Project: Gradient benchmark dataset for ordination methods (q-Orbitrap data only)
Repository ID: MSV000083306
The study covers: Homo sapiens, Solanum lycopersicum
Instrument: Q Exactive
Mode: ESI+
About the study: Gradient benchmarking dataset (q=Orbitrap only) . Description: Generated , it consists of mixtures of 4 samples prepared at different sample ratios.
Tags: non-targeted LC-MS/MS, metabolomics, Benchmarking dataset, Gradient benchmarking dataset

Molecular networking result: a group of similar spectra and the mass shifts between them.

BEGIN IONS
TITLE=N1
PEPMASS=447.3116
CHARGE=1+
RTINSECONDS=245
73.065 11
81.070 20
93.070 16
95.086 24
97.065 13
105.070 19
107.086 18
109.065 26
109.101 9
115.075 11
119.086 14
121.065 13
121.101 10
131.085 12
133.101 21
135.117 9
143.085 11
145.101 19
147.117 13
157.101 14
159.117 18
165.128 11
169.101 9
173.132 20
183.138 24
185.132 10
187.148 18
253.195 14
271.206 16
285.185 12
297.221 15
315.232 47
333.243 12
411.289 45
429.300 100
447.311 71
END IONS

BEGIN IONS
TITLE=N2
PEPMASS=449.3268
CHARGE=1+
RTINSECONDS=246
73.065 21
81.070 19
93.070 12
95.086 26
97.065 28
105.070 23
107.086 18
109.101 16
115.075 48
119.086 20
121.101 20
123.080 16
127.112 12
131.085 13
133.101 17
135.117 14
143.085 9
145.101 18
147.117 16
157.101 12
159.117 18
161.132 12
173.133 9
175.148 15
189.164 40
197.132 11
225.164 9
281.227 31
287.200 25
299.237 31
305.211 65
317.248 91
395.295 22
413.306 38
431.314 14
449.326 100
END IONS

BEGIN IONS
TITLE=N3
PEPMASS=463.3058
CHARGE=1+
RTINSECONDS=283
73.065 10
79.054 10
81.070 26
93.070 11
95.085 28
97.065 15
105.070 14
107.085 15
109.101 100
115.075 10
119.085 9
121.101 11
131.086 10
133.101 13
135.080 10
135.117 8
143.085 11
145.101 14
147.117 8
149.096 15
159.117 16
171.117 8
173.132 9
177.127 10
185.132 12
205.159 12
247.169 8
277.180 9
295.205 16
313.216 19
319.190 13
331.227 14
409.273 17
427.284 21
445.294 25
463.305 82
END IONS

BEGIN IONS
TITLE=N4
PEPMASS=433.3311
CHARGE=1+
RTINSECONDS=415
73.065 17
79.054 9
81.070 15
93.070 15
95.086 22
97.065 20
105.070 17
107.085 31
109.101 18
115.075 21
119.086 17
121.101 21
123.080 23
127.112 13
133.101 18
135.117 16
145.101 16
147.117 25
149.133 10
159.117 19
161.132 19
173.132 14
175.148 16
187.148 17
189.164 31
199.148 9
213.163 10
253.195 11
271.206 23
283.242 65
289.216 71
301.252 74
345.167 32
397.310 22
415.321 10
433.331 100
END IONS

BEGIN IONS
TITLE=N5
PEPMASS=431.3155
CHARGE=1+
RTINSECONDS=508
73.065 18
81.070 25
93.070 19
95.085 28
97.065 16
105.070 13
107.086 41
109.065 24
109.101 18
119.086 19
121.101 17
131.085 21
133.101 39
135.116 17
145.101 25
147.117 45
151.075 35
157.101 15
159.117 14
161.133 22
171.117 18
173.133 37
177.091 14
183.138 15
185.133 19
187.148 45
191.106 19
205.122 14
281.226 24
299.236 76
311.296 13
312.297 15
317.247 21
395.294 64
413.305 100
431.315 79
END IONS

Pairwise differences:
N1 - N5: 15.996 (+O)
N2 - N1: 2.015 (+H2)
N3 - N1: 15.994 (+O)
N2 - N4: 15.996 (+O)

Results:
N5: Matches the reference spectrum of Hecogenin. Formula C27H42O4, ion [M+H]+, structure CC1CCC2(OC1)OC1CC3C4CCC5CC(O)CCC5(C)C4CC(=O)C3(C)C1C2C. Class: Lipids and lipid-like molecules / Prenol lipids.
N1: Assigned ions: 429.300 C27H41O4+, 411.289 C27H39O3+, 315.232 C21H31O2+, 133.101 C10H13+, 109.065 C7H9O+, 95.086 C7H11+. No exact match. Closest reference: Hecogenin, CC1CCC2(OC1)OC1CC3C4CCC5CC(O)CCC5(C)C4CC(=O)C3(C)C1C2C ([M+H]+ 431.3156), shifted by +15.9949 (+O). Ion C27H43O5+, neutral C27H42O5. Reads as an extra oxygen (hydroxylated or oxidized form). The scaffold is a hypothesis.
N2: Level 3: related to the [M+H]+ ion of Hecogenin, CC1CCC2(OC1)OC1CC3C4CCC5CC(O)CCC5(C)C4CC(=O)C3(C)C1C2C, with +H2O (+18.0106 Da). That gives C27H45O5+. Treat the relationship as a lead only.
N3: Ion formula C27H43O6+; adduct and structure open.
N4: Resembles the [M+H]+ spectrum of Hecogenin (CC1CCC2(OC1)OC1CC3C4CCC5CC(O)CCC5(C)C4CC(=O)C3(C)C1C2C, m/z 431.3156); the precursor differs by +H2. Likely C27H44O4, observed as [M+H]+. The formula is firmer than the structure.
